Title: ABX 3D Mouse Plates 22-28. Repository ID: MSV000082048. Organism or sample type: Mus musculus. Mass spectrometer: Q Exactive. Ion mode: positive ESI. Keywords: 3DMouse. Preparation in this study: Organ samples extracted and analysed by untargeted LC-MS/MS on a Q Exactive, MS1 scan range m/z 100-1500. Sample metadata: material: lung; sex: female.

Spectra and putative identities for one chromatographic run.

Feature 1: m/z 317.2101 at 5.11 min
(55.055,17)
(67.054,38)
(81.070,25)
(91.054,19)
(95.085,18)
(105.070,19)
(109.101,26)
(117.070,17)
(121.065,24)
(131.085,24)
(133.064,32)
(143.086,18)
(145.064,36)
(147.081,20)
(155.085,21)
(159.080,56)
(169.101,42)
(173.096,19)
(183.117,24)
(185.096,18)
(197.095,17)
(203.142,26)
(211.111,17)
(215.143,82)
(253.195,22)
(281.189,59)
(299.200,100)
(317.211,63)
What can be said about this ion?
Composition C20H29O3+; not identified further.
Chance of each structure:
  15-deoxy-PGJ2, CCCCCC=CC=C1C(=O)C=CC1CC=CCCCC(=O)O as [M+H]+, p=0.30
  delta-12-PGJ2 (LMFA03010020), CCCCCC(O)CC=C1C(=O)C=CC1CC=CCCCC(=O)O as [M+H-H2O]+, p=0.11
  15-deoxy-Delta(12,14)-prostaglandin A2, CCCCCC=CC=C1C=CC(=O)C1CC=CCCCC(=O)O as [M+H]+, p=0.09
  other, p=0.50
Fragment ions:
  m/z 55.055 C4H7+
  m/z 67.054 C5H7+
  m/z 81.070 C6H9+
  m/z 91.054 C7H7+
  m/z 95.085 C7H11+
  m/z 105.070 C8H9+
  m/z 109.101 C8H13+
  m/z 117.070 C9H9+
  m/z 121.065 C8H9O+
  m/z 131.085 C10H11+
  m/z 133.064 C9H9O+
  m/z 143.086 C11H11+
  m/z 145.064 C10H9O+
  m/z 147.081 C10H11O+
  m/z 155.085 C12H11+
  m/z 159.080 C11H11O+
  m/z 169.101 C13H13+
  m/z 173.096 C12H13O+
  m/z 183.117 C14H15+
  m/z 185.096 C13H13O+
  m/z 215.143 C15H19O+
  m/z 253.195 C19H25+ (CH2O2 + H2O lost)
  m/z 281.189 C20H25O+ (2 H2O lost)
  m/z 299.200 C20H27O2+ (H2O lost)
  m/z 317.211 C20H29O3+ precursor

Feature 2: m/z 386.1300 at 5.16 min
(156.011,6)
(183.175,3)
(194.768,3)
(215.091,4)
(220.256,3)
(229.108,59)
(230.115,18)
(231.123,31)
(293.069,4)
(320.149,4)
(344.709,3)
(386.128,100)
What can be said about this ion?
No annotation.

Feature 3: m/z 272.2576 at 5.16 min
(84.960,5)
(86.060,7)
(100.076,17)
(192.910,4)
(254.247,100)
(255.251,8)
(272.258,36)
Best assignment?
C16H34NO2+; most likely C16H33NO2 as [M+H]+. No structure assigned.
Chance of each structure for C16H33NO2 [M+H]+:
  CCCCCCCCCCCCN1CCOC(O)C1 (in silico), p=0.11
  other, p=0.89
Fragment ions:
  m/z 86.060 C4H8NO+
  m/z 100.076 C5H10NO+
  m/z 254.247 C16H32NO+ (H2O lost)
  m/z 272.258 C16H34NO2+ precursor

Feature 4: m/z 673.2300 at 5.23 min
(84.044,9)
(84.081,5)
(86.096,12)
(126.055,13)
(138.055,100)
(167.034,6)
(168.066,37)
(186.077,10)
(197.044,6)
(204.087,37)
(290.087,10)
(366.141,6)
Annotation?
Composition C25H41N2O19+; not identified further.
Chance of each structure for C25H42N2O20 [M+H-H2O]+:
  beta-Neup5Gc-(2->6)-Galp-(1->4)-GlcpNAc, CC(=O)NC1C(O)OC(CO)C(OC2OC(COC3(C(=O)O)CC(O)C(NC(=O)CO)C(C(O)C(O)CO)O3)C(O)C(O)C2O)C1O, p=0.09
  alpha-Neup5Gc-(2->3)-Galp-(1->4)-GlcNAcp, CC(=O)NC1C(O)OC(CO)C(OC2OC(CO)C(O)C(OC3(C(=O)O)CC(O)C(NC(=O)CO)C(C(O)C(O)CO)O3)C2O)C1O, p=0.04
  other, p=0.87
Fragment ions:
  m/z 84.044 C4H6NO+
  m/z 84.081 C5H10N+
  m/z 86.096 C5H12N+
  m/z 126.055 C6H8NO2+
  m/z 138.055 C7H8NO2+
  m/z 167.034 C8H7O4+
  m/z 168.066 C8H10NO3+
  m/z 186.077 C8H12NO4+
  m/z 197.044 C9H9O5+
  m/z 204.087 C8H14NO5+
  m/z 290.087 C11H16NO8+

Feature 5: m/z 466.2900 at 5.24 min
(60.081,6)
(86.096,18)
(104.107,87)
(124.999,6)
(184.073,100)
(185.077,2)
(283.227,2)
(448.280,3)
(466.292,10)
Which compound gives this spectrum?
Lipid: LPC 14:1 (C22H44NO7P, [M+H]+).
Fragment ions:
  m/z 60.081 C3H10N+
  m/z 86.096 C5H12N+
  m/z 104.107 C5H14NO+
  m/z 124.999 C2H6O4P+
  m/z 184.073 C5H15NO4P+
  m/z 466.292 C22H45NO7P+ precursor

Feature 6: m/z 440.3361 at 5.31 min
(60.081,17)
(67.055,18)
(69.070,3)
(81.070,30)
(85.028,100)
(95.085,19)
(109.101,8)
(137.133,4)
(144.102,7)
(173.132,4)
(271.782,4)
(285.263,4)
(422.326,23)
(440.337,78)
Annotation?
CAR 18:2;O, C25H45NO5, [M+H]+; acylcarnitine by its class-specific fragments. The places of the oxygens and of any double bond are not determined.
Fragment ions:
  m/z 60.081 C3H10N+
  m/z 67.055 C5H7+
  m/z 81.070 C6H9+
  m/z 85.028 C4H5O2+
  m/z 95.085 C7H11+
  m/z 109.101 C8H13+
  m/z 144.102 C7H14NO2+
  m/z 422.326 C25H44NO4+ (H2O lost)
  m/z 440.337 C25H46NO5+ precursor

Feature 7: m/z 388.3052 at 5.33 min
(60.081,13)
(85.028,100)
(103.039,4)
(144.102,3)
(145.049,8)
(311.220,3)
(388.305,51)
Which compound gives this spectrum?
CAR 14:0;O, C21H41NO5, [M+H]+; acylcarnitine by its class-specific fragments.
Fragment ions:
  m/z 60.081 C3H10N+
  m/z 85.028 C4H5O2+
  m/z 145.049 C6H9O4+
  m/z 388.305 C21H42NO5+ precursor

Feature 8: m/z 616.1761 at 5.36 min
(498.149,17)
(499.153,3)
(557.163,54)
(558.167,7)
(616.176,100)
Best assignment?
No confident match or formula.

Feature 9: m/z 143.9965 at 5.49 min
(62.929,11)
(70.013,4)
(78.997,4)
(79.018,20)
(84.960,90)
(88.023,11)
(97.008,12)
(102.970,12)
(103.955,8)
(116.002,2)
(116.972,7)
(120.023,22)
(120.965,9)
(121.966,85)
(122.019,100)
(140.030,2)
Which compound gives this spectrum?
No confident match or formula.

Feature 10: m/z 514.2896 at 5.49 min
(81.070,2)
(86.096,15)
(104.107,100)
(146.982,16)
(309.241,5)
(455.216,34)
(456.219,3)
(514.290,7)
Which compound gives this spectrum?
Lipid LPC 16:2 (C24H46NO7P, [M+Na]+); chains and positions are not fixed.
Fragment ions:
  m/z 86.096 C5H12N+
  m/z 104.107 C5H14NO+
  m/z 146.982 C2H5NaO4P+
  m/z 309.241 C17H34NaO3+
  m/z 455.216 C21H37NaO7P+ (C3H9N lost)
  m/z 514.290 C24H46NNaO7P+ precursor

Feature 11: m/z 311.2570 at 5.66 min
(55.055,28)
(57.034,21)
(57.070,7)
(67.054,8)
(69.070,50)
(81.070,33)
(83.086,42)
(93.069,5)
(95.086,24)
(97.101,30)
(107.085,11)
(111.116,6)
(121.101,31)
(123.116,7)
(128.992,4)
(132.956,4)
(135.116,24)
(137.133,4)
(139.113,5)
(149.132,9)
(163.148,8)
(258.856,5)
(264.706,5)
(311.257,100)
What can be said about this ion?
Composition C19H35O3+; not identified further. Likely class: Glycerolipids.
Fragment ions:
  m/z 55.055 C4H7+
  m/z 57.034 C3H5O+
  m/z 57.070 C4H9+
  m/z 67.054 C5H7+
  m/z 69.070 C5H9+
  m/z 81.070 C6H9+
  m/z 83.086 C6H11+
  m/z 93.069 C7H9+
  m/z 95.086 C7H11+
  m/z 97.101 C7H13+
  m/z 107.085 C8H11+
  m/z 111.116 C8H15+
  m/z 121.101 C9H13+
  m/z 123.116 C9H15+
  m/z 135.116 C10H15+
  m/z 137.133 C10H17+
  m/z 149.132 C11H17+
  m/z 163.148 C12H19+
  m/z 311.257 C19H35O3+ precursor

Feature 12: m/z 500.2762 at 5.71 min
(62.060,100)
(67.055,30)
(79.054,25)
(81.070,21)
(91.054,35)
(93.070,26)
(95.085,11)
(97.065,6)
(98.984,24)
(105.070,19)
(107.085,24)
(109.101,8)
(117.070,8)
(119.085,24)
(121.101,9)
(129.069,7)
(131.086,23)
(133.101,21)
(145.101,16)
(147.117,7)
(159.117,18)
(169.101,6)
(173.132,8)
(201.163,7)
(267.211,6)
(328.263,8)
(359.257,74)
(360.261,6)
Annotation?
Level 3: LPE 20:5 | C25H42NO7P | [M+H]+.
Fragment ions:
  m/z 62.060 C2H8NO+
  m/z 67.055 C5H7+
  m/z 79.054 C6H7+
  m/z 81.070 C6H9+
  m/z 91.054 C7H7+
  m/z 93.070 C7H9+
  m/z 95.085 C7H11+
  m/z 97.065 C6H9O+
  m/z 98.984 H4O4P+
  m/z 105.070 C8H9+
  m/z 107.085 C8H11+
  m/z 109.101 C8H13+
  m/z 117.070 C9H9+
  m/z 119.085 C9H11+
  m/z 121.101 C9H13+
  m/z 129.069 C10H9+
  m/z 131.086 C10H11+
  m/z 133.101 C10H13+
  m/z 145.101 C11H13+
  m/z 147.117 C11H15+
  m/z 159.117 C12H15+
  m/z 169.101 C13H13+
  m/z 173.132 C13H17+
  m/z 201.163 C15H21+
  m/z 267.211 C20H27+
  m/z 328.263 C22H34NO+
  m/z 359.257 C23H35O3+

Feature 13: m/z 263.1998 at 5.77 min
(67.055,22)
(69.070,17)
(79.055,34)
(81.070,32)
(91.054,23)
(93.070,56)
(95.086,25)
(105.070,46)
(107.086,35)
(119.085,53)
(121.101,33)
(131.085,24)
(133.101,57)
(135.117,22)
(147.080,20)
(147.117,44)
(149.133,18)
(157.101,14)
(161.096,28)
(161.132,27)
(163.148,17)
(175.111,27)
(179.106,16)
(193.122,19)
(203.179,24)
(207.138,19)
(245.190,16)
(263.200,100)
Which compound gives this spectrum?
Composition C17H27O2+; not identified further.
Fragment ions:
  m/z 67.055 C5H7+
  m/z 69.070 C5H9+
  m/z 79.055 C6H7+
  m/z 81.070 C6H9+
  m/z 91.054 C7H7+
  m/z 93.070 C7H9+
  m/z 95.086 C7H11+
  m/z 105.070 C8H9+
  m/z 107.086 C8H11+
  m/z 119.085 C9H11+
  m/z 121.101 C9H13+
  m/z 131.085 C10H11+
  m/z 133.101 C10H13+
  m/z 135.117 C10H15+
  m/z 147.080 C10H11O+
  m/z 147.117 C11H15+
  m/z 149.133 C11H17+
  m/z 161.096 C11H13O+
  m/z 161.132 C12H17+
  m/z 163.148 C12H19+
  m/z 175.111 C12H15O+ (C5H12O lost)
  m/z 179.106 C11H15O2+ (C6H12 lost)
  m/z 193.122 C12H17O2+ (C5H10 lost)
  m/z 203.179 C15H23+ (C2H4O2 lost)
  m/z 207.138 C13H19O2+ (C4H8 lost)
  m/z 245.190 C17H25O+ (H2O lost)
  m/z 263.200 C17H27O2+ precursor

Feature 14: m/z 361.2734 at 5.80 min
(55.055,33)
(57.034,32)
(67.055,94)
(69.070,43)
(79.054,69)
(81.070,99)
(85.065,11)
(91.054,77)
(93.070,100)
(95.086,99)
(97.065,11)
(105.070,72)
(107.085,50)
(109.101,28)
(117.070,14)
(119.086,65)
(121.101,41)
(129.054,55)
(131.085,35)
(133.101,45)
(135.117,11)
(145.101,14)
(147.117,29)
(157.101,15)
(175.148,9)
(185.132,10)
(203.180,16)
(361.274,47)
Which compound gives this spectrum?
Composition C23H37O3+; not identified further.
Fragment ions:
  m/z 55.055 C4H7+
  m/z 57.034 C3H5O+
  m/z 67.055 C5H7+
  m/z 69.070 C5H9+
  m/z 79.054 C6H7+
  m/z 81.070 C6H9+
  m/z 85.065 C5H9O+
  m/z 91.054 C7H7+
  m/z 93.070 C7H9+
  m/z 95.086 C7H11+
  m/z 97.065 C6H9O+
  m/z 105.070 C8H9+
  m/z 107.085 C8H11+
  m/z 109.101 C8H13+
  m/z 117.070 C9H9+
  m/z 119.086 C9H11+
  m/z 121.101 C9H13+
  m/z 129.054 C6H9O3+
  m/z 131.085 C10H11+
  m/z 133.101 C10H13+
  m/z 135.117 C10H15+
  m/z 145.101 C11H13+
  m/z 147.117 C11H15+
  m/z 157.101 C12H13+
  m/z 175.148 C13H19+
  m/z 185.132 C14H17+
  m/z 203.180 C15H23+
  m/z 361.274 C23H37O3+ precursor

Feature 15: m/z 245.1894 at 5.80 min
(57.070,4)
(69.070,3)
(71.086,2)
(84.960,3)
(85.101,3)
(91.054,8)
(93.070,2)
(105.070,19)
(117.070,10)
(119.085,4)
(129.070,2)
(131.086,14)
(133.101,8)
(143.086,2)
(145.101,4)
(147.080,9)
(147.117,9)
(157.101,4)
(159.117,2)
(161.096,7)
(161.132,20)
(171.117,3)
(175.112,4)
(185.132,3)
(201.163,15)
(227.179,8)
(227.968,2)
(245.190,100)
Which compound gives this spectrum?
Composition C17H25O+; not identified further. Possibly an in-source product of 13.
Fragment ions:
  m/z 57.070 C4H9+
  m/z 69.070 C5H9+
  m/z 71.086 C5H11+
  m/z 85.101 C6H13+
  m/z 91.054 C7H7+
  m/z 93.070 C7H9+
  m/z 105.070 C8H9+
  m/z 117.070 C9H9+
  m/z 119.085 C9H11+
  m/z 129.070 C10H9+
  m/z 131.086 C10H11+
  m/z 133.101 C10H13+
  m/z 143.086 C11H11+
  m/z 145.101 C11H13+
  m/z 147.080 C10H11O+ (C7H14 lost)
  m/z 147.117 C11H15+ (C6H10O lost)
  m/z 157.101 C12H13+ (C5H12O lost)
  m/z 159.117 C12H15+ (C5H10O lost)
  m/z 161.096 C11H13O+ (C6H12 lost)
  m/z 161.132 C12H17+ (C5H8O lost)
  m/z 171.117 C13H15+ (C4H10O lost)
  m/z 175.112 C12H15O+ (C5H10 lost)
  m/z 185.132 C14H17+ (C3H8O lost)
  m/z 201.163 C15H21+ (C2H4O lost)
  m/z 227.179 C17H23+ (H2O lost)
  m/z 245.190 C17H25O+ precursor

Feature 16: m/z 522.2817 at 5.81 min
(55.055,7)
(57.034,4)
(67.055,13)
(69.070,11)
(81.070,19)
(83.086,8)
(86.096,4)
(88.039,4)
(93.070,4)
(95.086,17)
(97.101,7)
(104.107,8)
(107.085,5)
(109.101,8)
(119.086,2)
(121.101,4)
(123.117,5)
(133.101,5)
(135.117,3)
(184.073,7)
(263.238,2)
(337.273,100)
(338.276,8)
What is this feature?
Composition C24H45NO9P+; not identified further.
Fragment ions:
  m/z 55.055 C4H7+
  m/z 67.055 C5H7+
  m/z 69.070 C5H9+
  m/z 81.070 C6H9+
  m/z 83.086 C6H11+
  m/z 86.096 C5H12N+
  m/z 88.039 C3H6NO2+
  m/z 93.070 C7H9+
  m/z 95.086 C7H11+
  m/z 97.101 C7H13+
  m/z 104.107 C5H14NO+
  m/z 107.085 C8H11+
  m/z 109.101 C8H13+
  m/z 123.117 C9H15+
  m/z 133.101 C10H13+
  m/z 184.073 C5H15NO4P+
  m/z 337.273 C21H37O3+

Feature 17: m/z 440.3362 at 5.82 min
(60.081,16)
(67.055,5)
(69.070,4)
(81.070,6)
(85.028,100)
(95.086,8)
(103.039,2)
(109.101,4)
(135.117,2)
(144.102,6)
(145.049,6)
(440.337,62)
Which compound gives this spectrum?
Lipid: CAR 18:2;O (C25H45NO5, [M+H]+).
Fragment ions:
  m/z 60.081 C3H10N+
  m/z 67.055 C5H7+
  m/z 81.070 C6H9+
  m/z 85.028 C4H5O2+
  m/z 95.086 C7H11+
  m/z 109.101 C8H13+
  m/z 144.102 C7H14NO2+
  m/z 145.049 C6H9O4+
  m/z 440.337 C25H46NO5+ precursor

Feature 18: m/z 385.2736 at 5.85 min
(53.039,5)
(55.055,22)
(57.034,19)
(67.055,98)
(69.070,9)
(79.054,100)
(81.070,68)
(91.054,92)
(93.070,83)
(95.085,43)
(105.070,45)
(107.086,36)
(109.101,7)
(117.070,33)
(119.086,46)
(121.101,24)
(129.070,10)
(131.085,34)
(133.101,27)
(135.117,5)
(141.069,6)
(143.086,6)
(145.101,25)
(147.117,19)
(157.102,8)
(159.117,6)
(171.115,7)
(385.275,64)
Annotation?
Composition C25H37O3+; not identified further.
Fragment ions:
  m/z 53.039 C4H5+
  m/z 55.055 C4H7+
  m/z 57.034 C3H5O+
  m/z 67.055 C5H7+
  m/z 69.070 C5H9+
  m/z 79.054 C6H7+
  m/z 81.070 C6H9+
  m/z 91.054 C7H7+
  m/z 93.070 C7H9+
  m/z 95.085 C7H11+
  m/z 105.070 C8H9+
  m/z 107.086 C8H11+
  m/z 109.101 C8H13+
  m/z 117.070 C9H9+
  m/z 119.086 C9H11+
  m/z 121.101 C9H13+
  m/z 129.070 C10H9+
  m/z 131.085 C10H11+
  m/z 133.101 C10H13+
  m/z 135.117 C10H15+
  m/z 141.069 C11H9+
  m/z 143.086 C11H11+
  m/z 145.101 C11H13+
  m/z 147.117 C11H15+
  m/z 157.102 C12H13+
  m/z 159.117 C12H15+
  m/z 385.275 C25H37O3+ precursor

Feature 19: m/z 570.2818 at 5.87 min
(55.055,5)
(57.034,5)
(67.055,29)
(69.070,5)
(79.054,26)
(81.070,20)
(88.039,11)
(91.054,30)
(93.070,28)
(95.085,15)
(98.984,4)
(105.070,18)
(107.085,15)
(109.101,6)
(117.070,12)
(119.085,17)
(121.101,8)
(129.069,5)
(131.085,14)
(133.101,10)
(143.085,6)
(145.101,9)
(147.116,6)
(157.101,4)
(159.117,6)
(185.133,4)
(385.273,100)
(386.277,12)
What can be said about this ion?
Tentative: LPS 22:6 (C28H44NO9P, [M+H]+). Double-bond position and branching are not determined.
Fragment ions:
  m/z 91.054 C7H7+
  m/z 93.070 C7H9+
  m/z 95.085 C7H11+
  m/z 98.984 H4O4P+
  m/z 105.070 C8H9+
  m/z 107.085 C8H11+
  m/z 109.101 C8H13+
  m/z 117.070 C9H9+
  m/z 119.085 C9H11+
  m/z 121.101 C9H13+
  m/z 129.069 C10H9+
  m/z 131.085 C10H11+
  m/z 133.101 C10H13+
  m/z 143.085 C11H11+
  m/z 145.101 C11H13+
  m/z 147.116 C11H15+
  m/z 157.101 C12H13+
  m/z 159.117 C12H15+
  m/z 185.133 C14H17+
  m/z 385.273 C25H37O3+

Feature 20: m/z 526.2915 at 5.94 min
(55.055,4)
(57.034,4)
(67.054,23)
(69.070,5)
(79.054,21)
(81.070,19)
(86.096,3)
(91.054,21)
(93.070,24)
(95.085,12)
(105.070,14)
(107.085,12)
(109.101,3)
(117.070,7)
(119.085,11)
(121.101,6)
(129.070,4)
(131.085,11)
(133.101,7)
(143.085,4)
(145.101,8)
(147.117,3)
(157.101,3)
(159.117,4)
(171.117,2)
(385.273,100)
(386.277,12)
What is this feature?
LPE 22:6, C27H44NO7P, [M+H]+; lysophosphatidylethanolamine by its class-specific fragments.
Fragment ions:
  m/z 57.034 C3H5O+
  m/z 67.054 C5H7+
  m/z 69.070 C5H9+
  m/z 79.054 C6H7+
  m/z 81.070 C6H9+
  m/z 91.054 C7H7+
  m/z 93.070 C7H9+
  m/z 95.085 C7H11+
  m/z 105.070 C8H9+
  m/z 107.085 C8H11+
  m/z 117.070 C9H9+
  m/z 119.085 C9H11+
  m/z 121.101 C9H13+
  m/z 129.070 C10H9+
  m/z 131.085 C10H11+
  m/z 133.101 C10H13+
  m/z 145.101 C11H13+
  m/z 385.273 C25H37O3+

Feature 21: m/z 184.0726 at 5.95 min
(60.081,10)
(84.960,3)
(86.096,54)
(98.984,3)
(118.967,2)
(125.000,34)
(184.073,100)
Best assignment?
Composition C5H15NO4P+; not identified further.
Fragment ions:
  m/z 60.081 C3H10N+
  m/z 86.096 C5H12N+ (H3PO4 lost)
  m/z 98.984 H4O4P+ (C5H11N lost)
  m/z 125.000 C2H6O4P+ (C3H9N lost)
  m/z 184.073 C5H15NO4P+ precursor

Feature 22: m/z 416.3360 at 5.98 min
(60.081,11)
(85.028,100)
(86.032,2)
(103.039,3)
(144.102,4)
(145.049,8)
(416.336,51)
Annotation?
Lipid: CAR 16:0;O (C23H45NO5, [M+H]+).
Fragment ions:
  m/z 60.081 C3H10N+
  m/z 85.028 C4H5O2+
  m/z 145.049 C6H9O4+
  m/z 416.336 C23H46NO5+ precursor
